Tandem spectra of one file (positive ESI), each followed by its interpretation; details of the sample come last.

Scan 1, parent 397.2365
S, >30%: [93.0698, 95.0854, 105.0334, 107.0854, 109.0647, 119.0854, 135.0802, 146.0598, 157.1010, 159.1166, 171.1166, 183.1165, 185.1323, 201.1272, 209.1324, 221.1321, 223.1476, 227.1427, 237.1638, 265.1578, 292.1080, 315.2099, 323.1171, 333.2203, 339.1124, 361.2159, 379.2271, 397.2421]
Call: Unassigned. Retention time: 301 s.

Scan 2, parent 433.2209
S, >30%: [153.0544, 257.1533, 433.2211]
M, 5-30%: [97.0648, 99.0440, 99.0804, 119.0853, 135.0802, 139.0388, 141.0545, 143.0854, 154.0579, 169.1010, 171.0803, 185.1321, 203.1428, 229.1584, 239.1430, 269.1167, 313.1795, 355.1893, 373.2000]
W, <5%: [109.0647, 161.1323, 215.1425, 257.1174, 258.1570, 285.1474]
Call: Ion C24H33O7+, likely [M+H]+ of C24H32O7; structure open. Retention time: 292 s.
Peaks:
- 433.2211 C24H33O7+ precursor
- 373.2000 C22H29O5+ (C2H4O2 lost)
- 355.1893 C22H27O4+ (C2H6O3 lost)
- 313.1795 C20H25O3+
- 285.1474 C18H21O3+
- 269.1167 C17H17O3+
- 257.1533 C17H21O2+
- 257.1174 C16H17O3+
- 239.1430 C17H19O+
- 229.1584 C16H21O+
- 215.1425 C15H19O+
- 203.1428 C14H19O+
- 185.1321 C14H17+
- 171.0803 C12H11O+
- 169.1010 C13H13+
- 161.1323 C12H17+
- 153.0544 C8H9O3+
- 143.0854 C11H11+
- 141.0545 C7H9O3+
- 139.0388 C7H7O3+
- 135.0802 C9H11O+
- 119.0853 C9H11+
- 109.0647 C7H9O+
- 99.0804 C6H11O+
- 99.0440 C5H7O2+
- 97.0648 C6H9O+

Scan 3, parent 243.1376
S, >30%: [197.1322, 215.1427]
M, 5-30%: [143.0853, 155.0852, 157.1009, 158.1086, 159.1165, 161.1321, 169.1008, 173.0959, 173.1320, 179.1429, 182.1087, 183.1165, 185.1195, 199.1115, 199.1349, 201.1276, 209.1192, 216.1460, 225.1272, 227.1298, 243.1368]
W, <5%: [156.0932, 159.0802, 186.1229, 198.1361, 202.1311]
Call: The ion is C16H19O2+. Retention time: 266 s.
Peaks:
- 243.1368 C16H19O2+ precursor
- 225.1272 C16H17O+ (H2O lost)
- 215.1427 C15H19O+ (CO lost)
- 201.1276 C14H17O+ (C2H2O lost)
- 199.1115 C14H15O+ (C2H4O lost)
- 197.1322 C15H17+ (CH2O2 lost)
- 183.1165 C14H15+ (C2H4O2 lost)
- 182.1087 C14H14+•
- 173.1320 C13H17+ (C3H2O2 lost)
- 173.0959 C12H13O+ (C4H6O lost)
- 169.1008 C13H13+ (C3H6O2 lost)
- 161.1321 C12H17+ (C4H2O2 lost)
- 159.1165 C12H15+ (C4H4O2 lost)
- 159.0802 C11H11O+ (C5H8O lost)
- 157.1009 C12H13+ (C4H6O2 lost)
- 155.0852 C12H11+ (C4H8O2 lost)
- 143.0853 C11H11+

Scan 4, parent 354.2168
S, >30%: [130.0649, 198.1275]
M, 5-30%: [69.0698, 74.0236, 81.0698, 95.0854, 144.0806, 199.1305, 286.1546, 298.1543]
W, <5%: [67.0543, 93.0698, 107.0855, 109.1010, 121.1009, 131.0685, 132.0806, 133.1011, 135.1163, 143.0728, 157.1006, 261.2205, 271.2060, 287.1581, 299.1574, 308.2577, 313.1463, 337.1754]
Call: Ion C21H28N3O2+, likely [M+H]+ of C21H27N3O2; structure open. Retention time: 303 s.
Peaks:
- 298.1543 C17H20N3O2+ (C4H8 lost)
- 286.1546 C16H20N3O2+ (C5H8 lost)
- 198.1275 C14H16N+
- 144.0806 C10H10N+
- 132.0806 C9H10N+
- 130.0649 C9H8N+
- 95.0854 C7H11+
- 81.0698 C6H9+
- 74.0236 C2H4NO2+
- 69.0698 C5H9+

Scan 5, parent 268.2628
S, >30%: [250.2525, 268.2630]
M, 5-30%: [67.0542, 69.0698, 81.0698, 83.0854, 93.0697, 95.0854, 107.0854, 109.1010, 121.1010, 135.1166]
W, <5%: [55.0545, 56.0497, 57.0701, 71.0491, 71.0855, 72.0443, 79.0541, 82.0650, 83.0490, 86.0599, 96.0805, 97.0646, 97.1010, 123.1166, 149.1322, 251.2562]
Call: The ion is C17H34NO+. Retention time: 292 s.
Peaks:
- 268.2630 C17H34NO+ precursor
- 250.2525 C17H32N+ (H2O lost)
- 135.1166 C10H15+
- 123.1166 C9H15+
- 109.1010 C8H13+
- 107.0854 C8H11+
- 97.1010 C7H13+
- 97.0646 C6H9O+
- 96.0805 C6H10N+
- 95.0854 C7H11+
- 93.0697 C7H9+
- 86.0599 C4H8NO+
- 83.0854 C6H11+
- 83.0490 C5H7O+
- 82.0650 C5H8N+
- 81.0698 C6H9+
- 79.0541 C6H7+
- 72.0443 C3H6NO+
- 71.0855 C5H11+
- 71.0491 C4H7O+
- 69.0698 C5H9+
- 67.0542 C5H7+
- 57.0701 C4H9+
- 56.0497 C3H6N+
- 55.0545 C4H7+

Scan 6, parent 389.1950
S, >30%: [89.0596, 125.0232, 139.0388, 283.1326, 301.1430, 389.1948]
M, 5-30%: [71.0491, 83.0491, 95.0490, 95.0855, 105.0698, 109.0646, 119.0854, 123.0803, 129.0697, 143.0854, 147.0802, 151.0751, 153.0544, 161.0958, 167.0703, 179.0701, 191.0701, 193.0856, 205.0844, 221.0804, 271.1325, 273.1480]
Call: Putatively 7-desmethylcitreoviridin (C22H28O6, [M+H]+): COc1cc(=O)oc(C=CC=CC=CC=CC2(C)OC(C)C(C)(O)C2O)c1C. Retention time: 299 s.
Peaks:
- 389.1948 C22H29O6+ precursor
- 301.1430 C18H21O4+ (C4H8O2 lost)
- 283.1326 C18H19O3+
- 273.1480 C17H21O3+
- 271.1325 C17H19O3+
- 221.0804 C12H13O4+
- 193.0856 C11H13O3+
- 191.0701 C11H11O3+
- 179.0701 C10H11O3+
- 167.0703 C9H11O3+
- 161.0958 C11H13O+
- 153.0544 C8H9O3+
- 151.0751 C9H11O2+
- 147.0802 C10H11O+
- 143.0854 C11H11+
- 139.0388 C7H7O3+
- 129.0697 C10H9+
- 125.0232 C6H5O3+
- 123.0803 C8H11O+
- 119.0854 C9H11+
- 109.0646 C7H9O+
- 105.0698 C8H9+
- 95.0490 C6H7O+
- 83.0491 C5H7O+
- 71.0491 C4H7O+

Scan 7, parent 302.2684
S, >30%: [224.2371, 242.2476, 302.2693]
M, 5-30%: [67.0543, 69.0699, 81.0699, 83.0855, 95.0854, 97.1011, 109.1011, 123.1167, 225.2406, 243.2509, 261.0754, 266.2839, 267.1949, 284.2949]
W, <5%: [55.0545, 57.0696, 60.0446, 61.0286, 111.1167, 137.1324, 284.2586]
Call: Ion C17H36NO3+, likely [M+H]+ of C17H35NO3; structure open. Retention time: 309 s.
Peaks:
- 302.2693 C17H36NO3+ precursor
- 284.2586 C17H34NO2+ (H2O lost)
- 242.2476 C15H32NO+ (C2H4O2 lost)
- 224.2371 C15H30N+ (C2H6O3 lost)
- 123.1167 C9H15+
- 109.1011 C8H13+
- 97.1011 C7H13+
- 95.0854 C7H11+
- 83.0855 C6H11+
- 81.0699 C6H9+
- 69.0699 C5H9+
- 67.0543 C5H7+
- 55.0545 C4H7+

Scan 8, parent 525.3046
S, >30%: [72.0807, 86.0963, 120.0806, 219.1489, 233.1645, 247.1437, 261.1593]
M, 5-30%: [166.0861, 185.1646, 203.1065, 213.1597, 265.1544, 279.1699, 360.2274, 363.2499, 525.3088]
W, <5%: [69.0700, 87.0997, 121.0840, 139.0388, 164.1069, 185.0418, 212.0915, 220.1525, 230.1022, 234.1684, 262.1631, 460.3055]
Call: Ion C29H41N4O5+, likely [M+H]+ of C29H40N4O5; structure open. Retention time: 291 s.
Peaks:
- 525.3088 C29H41N4O5+ precursor
- 360.2274 C20H30N3O3+
- 279.1699 C15H23N2O3+
- 265.1544 C14H21N2O3+
- 261.1593 C15H21N2O2+
- 247.1437 C14H19N2O2+
- 233.1645 C14H21N2O+
- 230.1022 C10H16NO5+
- 219.1489 C13H19N2O+
- 213.1597 C11H21N2O2+
- 203.1065 C13H15O2+
- 185.1646 C10H21N2O+
- 166.0861 C9H12NO2+
- 120.0806 C8H10N+
- 86.0963 C5H12N+
- 72.0807 C4H10N+

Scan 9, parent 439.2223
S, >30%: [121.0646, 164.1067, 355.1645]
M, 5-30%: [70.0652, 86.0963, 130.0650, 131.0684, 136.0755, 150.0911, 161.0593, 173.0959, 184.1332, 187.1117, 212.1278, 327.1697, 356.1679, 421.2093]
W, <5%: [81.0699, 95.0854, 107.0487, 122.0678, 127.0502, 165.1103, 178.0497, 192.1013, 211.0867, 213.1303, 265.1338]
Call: Ion C25H31N2O5+, likely [M+H]+ of C25H30N2O5; structure open. Retention time: 262 s.
Peaks:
- 355.1645 C20H23N2O4+ (C5H8O lost)
- 327.1697 C19H23N2O3+
- 265.1338 C17H17N2O+
- 212.1278 C11H18NO3+
- 187.1117 C13H15O+
- 184.1332 C10H18NO2+
- 173.0959 C12H13O+
- 164.1067 C10H14NO+
- 161.0593 C10H9O2+
- 150.0911 C9H12NO+
- 136.0755 C8H10NO+
- 130.0650 C9H8N+
- 121.0646 C8H9O+
- 86.0963 C5H12N+
- 70.0652 C4H8N+

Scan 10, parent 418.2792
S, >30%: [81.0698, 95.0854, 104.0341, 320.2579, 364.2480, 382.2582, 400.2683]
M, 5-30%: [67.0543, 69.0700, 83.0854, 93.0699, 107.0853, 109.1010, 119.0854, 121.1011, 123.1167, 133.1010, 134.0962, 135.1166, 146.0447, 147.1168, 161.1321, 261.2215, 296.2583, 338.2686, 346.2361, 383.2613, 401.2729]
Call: Ion C21H40NO7+, likely [M+H]+ of C21H39NO7; structure open. Retention time: 310 s.
Peaks:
- 400.2683 C21H38NO6+ (H2O lost)
- 382.2582 C21H36NO5+ (2 H2O lost)
- 364.2480 C21H34NO4+ (3 H2O lost)
- 346.2361 C21H32NO3+ (H8O4 lost)
- 338.2686 C20H36NO3+ (CH4O4 lost)
- 320.2579 C20H34NO2+ (CH6O5 lost)
- 296.2583 C18H34NO2+
- 261.2215 C18H29O+
- 161.1321 C12H17+
- 147.1168 C11H15+
- 146.0447 C5H8NO4+
- 135.1166 C10H15+
- 134.0962 C9H12N+
- 133.1010 C10H13+
- 123.1167 C9H15+
- 119.0854 C9H11+
- 109.1010 C8H13+
- 107.0853 C8H11+
- 104.0341 C3H6NO3+
- 95.0854 C7H11+
- 93.0699 C7H9+
- 83.0854 C6H11+
- 81.0698 C6H9+
- 69.0700 C5H9+
- 67.0543 C5H7+
Chance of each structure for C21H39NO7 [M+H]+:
- 0.20 Sphingofungin E, CCCCCCC(=O)CCCCCCC=CC(O)C(O)C(O)C(N)(CO)C(=O)O
- 0.80 not listed

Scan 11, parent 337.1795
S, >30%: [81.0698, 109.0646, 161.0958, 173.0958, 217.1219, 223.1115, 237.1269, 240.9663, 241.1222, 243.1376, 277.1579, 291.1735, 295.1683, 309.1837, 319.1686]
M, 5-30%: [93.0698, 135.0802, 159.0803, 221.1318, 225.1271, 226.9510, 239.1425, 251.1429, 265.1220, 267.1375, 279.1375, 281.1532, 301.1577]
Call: The ion is C22H25O3+. Retention time: 274 s.
Peaks:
- 319.1686 C22H23O2+ (H2O lost)
- 309.1837 C21H25O2+ (CO lost)
- 301.1577 C22H21O+ (2 H2O lost)
- 295.1683 C20H23O2+ (C2H2O lost)
- 291.1735 C21H23O+ (CH2O2 lost)
- 281.1532 C19H21O2+ (C3H4O lost)
- 279.1375 C19H19O2+ (C3H6O lost)
- 277.1579 C20H21O+ (C2H4O2 lost)
- 267.1375 C18H19O2+ (C4H6O lost)
- 265.1220 C18H17O2+ (C4H8O lost)
- 251.1429 C18H19O+ (C4H6O2 lost)
- 243.1376 C16H19O2+ (C6H6O lost)
- 241.1222 C16H17O2+ (C6H8O lost)
- 239.1425 C17H19O+ (C5H6O2 lost)
- 237.1269 C17H17O+
- 225.1271 C16H17O+
- 223.1115 C16H15O+
- 221.1318 C17H17+
- 217.1219 C14H17O2+
- 173.0958 C12H13O+
- 161.0958 C11H13O+
- 159.0803 C11H11O+
- 135.0802 C9H11O+
- 109.0646 C7H9O+
- 93.0698 C7H9+
- 81.0698 C6H9+

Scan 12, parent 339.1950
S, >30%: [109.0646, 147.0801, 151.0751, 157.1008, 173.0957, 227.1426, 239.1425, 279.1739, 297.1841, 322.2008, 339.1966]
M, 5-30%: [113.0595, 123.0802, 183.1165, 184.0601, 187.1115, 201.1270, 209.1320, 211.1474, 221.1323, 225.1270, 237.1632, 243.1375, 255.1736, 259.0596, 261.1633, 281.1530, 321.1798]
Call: The ion is C22H27O3+. Retention time: 271 s.
Peaks:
- 339.1966 C22H27O3+ precursor
- 297.1841 C20H25O2+ (C2H2O lost)
- 281.1530 C19H21O2+ (C3H6O lost)
- 279.1739 C20H23O+ (C2H4O2 lost)
- 261.1633 C20H21+ (C2H6O3 lost)
- 255.1736 C18H23O+ (C4H4O2 lost)
- 243.1375 C16H19O2+ (C6H8O lost)
- 239.1425 C17H19O+
- 237.1632 C18H21+
- 227.1426 C16H19O+
- 225.1270 C16H17O+
- 221.1323 C17H17+
- 211.1474 C16H19+
- 209.1320 C16H17+
- 201.1270 C14H17O+
- 187.1115 C13H15O+
- 183.1165 C14H15+
- 173.0957 C12H13O+
- 157.1008 C12H13+
- 151.0751 C9H11O2+
- 147.0801 C10H11O+
- 123.0802 C8H11O+
- 113.0595 C6H9O2+
- 109.0646 C7H9O+
Chance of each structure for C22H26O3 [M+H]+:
- 0.08 CC12CCC(=O)C=C1C=CC1C2=CCC2(C)C1CCC21CCC(=O)O1
- 0.07 CC(=O)C12OC1(C)CC1C3CCC4=CC(=O)C=CC4(C)C3=CCC12C
- 0.85 not listed

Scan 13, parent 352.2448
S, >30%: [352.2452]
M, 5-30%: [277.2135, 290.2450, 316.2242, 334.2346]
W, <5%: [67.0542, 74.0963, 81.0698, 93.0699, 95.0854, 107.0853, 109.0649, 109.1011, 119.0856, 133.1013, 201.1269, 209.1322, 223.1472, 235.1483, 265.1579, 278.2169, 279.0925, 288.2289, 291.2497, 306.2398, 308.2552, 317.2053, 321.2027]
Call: Ion C18H35NNaO4+, likely [M+Na]+ of C18H35NO4; structure open. Retention time: 300 s.
Peaks:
- 352.2452 C18H35NNaO4+ precursor
- 334.2346 C18H33NNaO3+ (H2O lost)
- 308.2552 C17H35NNaO2+ (CO2 lost)
- 306.2398 C17H33NNaO2+ (CH2O2 lost)
- 290.2450 C17H33NNaO+ (CH2O3 lost)
- 288.2289 C17H31NNaO+ (CH2O2 + H2O lost)
- 277.2135 C16H30NaO2+ (C2H5NO2 lost)
- 109.1011 C8H13+
- 95.0854 C7H11+
- 93.0699 C7H9+
- 81.0698 C6H9+
- 74.0963 C4H12N+

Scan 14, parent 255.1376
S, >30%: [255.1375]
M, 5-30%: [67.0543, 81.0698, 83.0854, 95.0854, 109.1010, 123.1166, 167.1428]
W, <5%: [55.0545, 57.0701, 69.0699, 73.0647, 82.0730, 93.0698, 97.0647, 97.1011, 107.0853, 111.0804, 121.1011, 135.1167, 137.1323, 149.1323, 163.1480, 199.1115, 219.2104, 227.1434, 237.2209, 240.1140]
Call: The ion is C17H19O2+. Retention time: 316 s.
Peaks:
- 255.1375 C17H19O2+ precursor
- 240.1140 C16H16O2+•
- 227.1434 C16H19O+ (CO lost)
- 199.1115 C14H15O+ (C3H4O lost)
- 135.1167 C10H15+
- 123.1166 C9H15+
- 111.0804 C7H11O+
- 109.1010 C8H13+
- 107.0853 C8H11+
- 97.1011 C7H13+
- 97.0647 C6H9O+
- 95.0854 C7H11+
- 93.0698 C7H9+
- 83.0854 C6H11+
- 81.0698 C6H9+
- 73.0647 C4H9O+
- 69.0699 C5H9+
- 67.0543 C5H7+
- 57.0701 C4H9+
- 55.0545 C4H7+

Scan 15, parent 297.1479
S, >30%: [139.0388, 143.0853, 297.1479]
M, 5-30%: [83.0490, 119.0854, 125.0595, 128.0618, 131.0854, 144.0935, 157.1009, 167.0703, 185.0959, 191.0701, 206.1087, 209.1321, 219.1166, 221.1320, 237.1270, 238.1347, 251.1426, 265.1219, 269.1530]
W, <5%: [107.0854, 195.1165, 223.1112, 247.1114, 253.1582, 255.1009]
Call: The ion is C19H21O3+. Retention time: 311 s.
Peaks:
- 297.1479 C19H21O3+ precursor
- 269.1530 C18H21O2+ (CO lost)
- 265.1219 C18H17O2+ (CH4O lost)
- 255.1009 C16H15O3+ (C3H6 lost)
- 253.1582 C18H21O+ (CO2 lost)
- 251.1426 C18H19O+ (CH2O2 lost)
- 247.1114 C18H15O+ (CH6O2 lost)
- 238.1347 C17H18O+•
- 237.1270 C17H17O+ (C2H4O2 lost)
- 223.1112 C16H15O+ (C3H6O2 lost)
- 221.1320 C17H17+ (C2H4O3 lost)
- 219.1166 C17H15+ (C2H6O3 lost)
- 209.1321 C16H17+ (C3H4O3 lost)
- 206.1087 C16H14+•
- 195.1165 C15H15+
- 191.0701 C11H11O3+
- 185.0959 C13H13O+
- 167.0703 C9H11O3+
- 157.1009 C12H13+
- 144.0935 C11H12+•
- 143.0853 C11H11+
- 139.0388 C7H7O3+
- 131.0854 C10H11+
- 125.0595 C7H9O2+
- 119.0854 C9H11+
- 107.0854 C8H11+
- 83.0490 C5H7O+

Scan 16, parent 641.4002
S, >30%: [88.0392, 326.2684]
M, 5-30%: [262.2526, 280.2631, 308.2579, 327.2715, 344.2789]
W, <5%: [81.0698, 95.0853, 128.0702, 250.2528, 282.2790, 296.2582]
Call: No annotation. Retention time: 314 s.

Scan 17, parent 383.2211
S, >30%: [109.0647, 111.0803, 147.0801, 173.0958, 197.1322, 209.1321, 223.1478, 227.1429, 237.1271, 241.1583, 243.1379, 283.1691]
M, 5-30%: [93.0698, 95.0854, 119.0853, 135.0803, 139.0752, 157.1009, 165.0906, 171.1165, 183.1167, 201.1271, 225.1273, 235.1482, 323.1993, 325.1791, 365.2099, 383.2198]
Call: The ion is C24H31O4+. Retention time: 290 s.
Peaks:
- 383.2198 C24H31O4+ precursor
- 365.2099 C24H29O3+ (H2O lost)
- 325.1791 C21H25O3+ (C3H6O lost)
- 323.1993 C22H27O2+ (C2H4O2 lost)
- 283.1691 C19H23O2+
- 243.1379 C16H19O2+
- 241.1583 C17H21O+
- 237.1271 C17H17O+
- 235.1482 C18H19+
- 227.1429 C16H19O+
- 225.1273 C16H17O+
- 223.1478 C17H19+
- 209.1321 C16H17+
- 201.1271 C14H17O+
- 197.1322 C15H17+
- 183.1167 C14H15+
- 173.0958 C12H13O+
- 171.1165 C13H15+
- 165.0906 C10H13O2+
- 157.1009 C12H13+
- 147.0801 C10H11O+
- 139.0752 C8H11O2+
- 135.0803 C9H11O+
- 119.0853 C9H11+
- 111.0803 C7H11O+
- 109.0647 C7H9O+
- 95.0854 C7H11+
- 93.0698 C7H9+

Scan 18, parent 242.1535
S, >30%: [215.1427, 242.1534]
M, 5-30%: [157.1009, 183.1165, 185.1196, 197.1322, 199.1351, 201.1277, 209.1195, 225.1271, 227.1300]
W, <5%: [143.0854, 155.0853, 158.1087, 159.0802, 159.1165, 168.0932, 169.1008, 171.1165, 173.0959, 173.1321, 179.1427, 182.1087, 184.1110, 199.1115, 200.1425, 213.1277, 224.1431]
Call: The ion is C16H20NO+. Retention time: 266 s.
Peaks:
- 242.1534 C16H20NO+ precursor
- 227.1300 C15H17NO+•
- 225.1271 C16H17O+ (NH3 lost)
- 224.1431 C16H18N+ (H2O lost)
- 215.1427 C15H19O+ (HCN lost)
- 209.1195 C15H15N+•
- 201.1277 C14H17O+ (C2H3N lost)
- 199.1115 C14H15O+ (C2H5N lost)
- 197.1322 C15H17+ (CH3NO lost)
- 185.1196 C13H15N+•
- 184.1110 C13H14N+ (C3H6O lost)
- 183.1165 C14H15+ (C2H5NO lost)
- 182.1087 C14H14+•
- 173.1321 C13H17+ (C3H3NO lost)
- 173.0959 C12H13O+ (C4H7N lost)
- 171.1165 C13H15+ (C3H5NO lost)
- 169.1008 C13H13+ (C3H7NO lost)
- 159.1165 C12H15+ (C4H5NO lost)
- 159.0802 C11H11O+ (C5H9N lost)
- 157.1009 C12H13+ (C4H7NO lost)
- 155.0853 C12H11+ (C4H9NO lost)
- 143.0854 C11H11+ (C5H9NO lost)

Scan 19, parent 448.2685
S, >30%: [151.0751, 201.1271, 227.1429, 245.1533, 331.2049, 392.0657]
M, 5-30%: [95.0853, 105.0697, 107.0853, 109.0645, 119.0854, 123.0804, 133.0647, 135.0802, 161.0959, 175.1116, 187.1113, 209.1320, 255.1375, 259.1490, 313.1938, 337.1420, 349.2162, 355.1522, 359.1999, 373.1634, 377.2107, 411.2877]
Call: The ion is C25H38NO6+. Retention time: 289 s.
Peaks:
- 377.2107 C25H29O3+ (H9NO3 lost)
- 359.1999 C25H27O2+ (H11NO4 lost)
- 349.2162 C24H29O2+ (CH9NO4 lost)
- 331.2049 C24H27O+
- 313.1938 C24H25+
- 255.1375 C17H19O2+
- 245.1533 C16H21O2+
- 227.1429 C16H19O+
- 209.1320 C16H17+
- 201.1271 C14H17O+
- 187.1113 C13H15O+
- 175.1116 C12H15O+
- 161.0959 C11H13O+
- 151.0751 C9H11O2+
- 135.0802 C9H11O+
- 133.0647 C9H9O+
- 123.0804 C8H11O+
- 119.0854 C9H11+
- 109.0645 C7H9O+
- 107.0853 C8H11+
- 105.0697 C8H9+
- 95.0853 C7H11+

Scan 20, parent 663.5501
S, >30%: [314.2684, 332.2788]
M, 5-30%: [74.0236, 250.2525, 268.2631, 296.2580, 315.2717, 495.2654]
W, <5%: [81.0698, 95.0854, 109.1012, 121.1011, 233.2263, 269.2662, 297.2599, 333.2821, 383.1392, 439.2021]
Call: The ion is C36H75N2O8+. Retention time: 294 s.
Peaks:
- 332.2788 C18H38NO4+
- 314.2684 C18H36NO3+
- 296.2580 C18H34NO2+
- 268.2631 C17H34NO+
- 250.2525 C17H32N+
- 95.0854 C7H11+
- 74.0236 C2H4NO2+

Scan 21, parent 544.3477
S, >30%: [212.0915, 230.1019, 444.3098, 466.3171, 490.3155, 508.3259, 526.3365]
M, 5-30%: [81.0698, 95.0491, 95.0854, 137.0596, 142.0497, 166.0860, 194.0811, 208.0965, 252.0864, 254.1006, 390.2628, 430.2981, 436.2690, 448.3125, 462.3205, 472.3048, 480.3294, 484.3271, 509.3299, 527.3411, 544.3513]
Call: Formula only (level 4): C28H49NO9, [M+H]+. Retention time: 285 s.
Peaks:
- 544.3513 C28H50NO9+ precursor
- 526.3365 C28H48NO8+ (H2O lost)
- 508.3259 C28H46NO7+ (2 H2O lost)
- 490.3155 C28H44NO6+ (3 H2O lost)
- 484.3271 C26H46NO7+ (C2H4O2 lost)
- 472.3048 C28H42NO5+ (H8O4 lost)
- 466.3171 C26H44NO6+ (C2H6O3 lost)
- 462.3205 C27H44NO5+ (CH6O4 lost)
- 444.3098 C27H42NO4+
- 252.0864 C12H14NO5+
- 230.1019 C10H16NO5+
- 212.0915 C10H14NO4+
- 208.0965 C11H14NO3+
- 194.0811 C10H12NO3+
- 166.0860 C9H12NO2+
- 142.0497 C6H8NO3+
- 137.0596 C8H9O2+
- 95.0854 C7H11+
- 95.0491 C6H7O+
- 81.0698 C6H9+

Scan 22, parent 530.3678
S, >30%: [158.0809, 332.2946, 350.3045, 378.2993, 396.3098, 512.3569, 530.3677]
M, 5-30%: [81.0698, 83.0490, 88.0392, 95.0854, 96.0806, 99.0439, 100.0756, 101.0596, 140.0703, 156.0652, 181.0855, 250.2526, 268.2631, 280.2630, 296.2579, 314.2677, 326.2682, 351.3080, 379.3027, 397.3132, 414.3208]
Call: Ion C28H52NO8+, likely [M+H]+ of C28H51NO8; structure open. Retention time: 320 s.
Peaks:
- 530.3677 C28H52NO8+ precursor
- 512.3569 C28H50NO7+ (H2O lost)
- 414.3208 C23H44NO5+
- 396.3098 C23H42NO4+
- 378.2993 C23H40NO3+
- 350.3045 C22H40NO2+
- 332.2946 C22H38NO+
- 326.2682 C19H36NO3+
- 314.2677 C18H36NO3+
- 296.2579 C18H34NO2+
- 280.2630 C18H34NO+
- 268.2631 C17H34NO+
- 250.2526 C17H32N+
- 181.0855 C10H13O3+
- 158.0809 C7H12NO3+
- 156.0652 C7H10NO3+
- 140.0703 C7H10NO2+
- 101.0596 C5H9O2+
- 100.0756 C5H10NO+
- 99.0439 C5H7O2+
- 96.0806 C6H10N+
- 95.0854 C7H11+
- 88.0392 C3H6NO2+
- 83.0490 C5H7O+
- 81.0698 C6H9+

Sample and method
Sample origin: Alternaria
MS platform: Q Exactive
Study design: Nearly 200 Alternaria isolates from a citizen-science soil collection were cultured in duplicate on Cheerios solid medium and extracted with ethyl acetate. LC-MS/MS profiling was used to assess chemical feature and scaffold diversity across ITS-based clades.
Time: 3 weeks
Method: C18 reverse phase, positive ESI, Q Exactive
Extract: ethyl acetate
Material: fungal culture extract
Dataset: Chemical and Genetic Fungal Diversity
Keywords: LCMS, ALTERNARIA
